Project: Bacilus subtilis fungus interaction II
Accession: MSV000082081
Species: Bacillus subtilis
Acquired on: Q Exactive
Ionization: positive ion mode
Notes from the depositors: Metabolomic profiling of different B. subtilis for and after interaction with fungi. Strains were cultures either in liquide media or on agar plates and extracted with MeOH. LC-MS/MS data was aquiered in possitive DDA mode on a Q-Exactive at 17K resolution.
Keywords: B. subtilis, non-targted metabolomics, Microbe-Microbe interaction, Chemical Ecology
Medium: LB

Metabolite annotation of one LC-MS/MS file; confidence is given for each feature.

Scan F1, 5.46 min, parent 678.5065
81.070 / 14 = C6H9+ | 83.086 / 10 = C6H11+ | 85.101 / 7 = C6H13+ | 95.086 / 15 = C7H11+ | 97.101 / 7 = C7H13+ | 109.101 / 9 = C8H13+ | 123.117 / 6 = C9H15+ | 537.488 / 100 = C34H65O4+ (loss of C2H8NO4P)
Assignment: phosphatidylethanolamine; PE 31:0; C36H72NO8P; [M+H]+.

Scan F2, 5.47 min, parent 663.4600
285.242 / 2 | 327.078 / 26 | 383.141 / 40 = C22H24O4P+ | 439.203 / 68 = C26H32O4P+ | 495.266 / 100 = C30H40O4P+ (loss of C12H24) | 522.457 / 11 | 551.329 / 63 = C34H48O4P+ (loss of C8H16) | 607.392 / 36 = C38H56O4P+ (loss of C4H8) | 663.467 / 62
Assignment: [M+H]+ of Tris(2,4-di-tert-butylphenyl)phosphate (C42H63O4P); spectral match. CC(C)(C)c1ccc(OP(=O)(Oc2ccc(C(C)(C)C)cc2C(C)(C)C)Oc2ccc(C(C)(C)C)cc2C(C)(C)C)c(C(C)(C)C)c1. Compound class: Organic acids and derivatives / Organic phosphoric acids and derivatives.

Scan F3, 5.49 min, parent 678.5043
81.070 / 16 = C6H9+ | 83.086 / 13 = C6H11+ | 85.101 / 11 = C6H13+ | 95.086 / 20 = C7H11+ | 97.102 / 8 = C7H13+ | 109.101 / 11 = C8H13+ | 111.117 / 5 = C8H15+ | 123.117 / 7 = C9H15+ | 137.133 / 5 = C10H17+ | 268.263 / 5 = C17H34NO+ |
299.255 / 2 | 537.488 / 100 = C34H65O4+ (loss of C2H8NO4P)
Assignment: PE 31:0, C36H72NO8P, [M+H]+; phosphatidylethanolamine by its class-specific fragments.
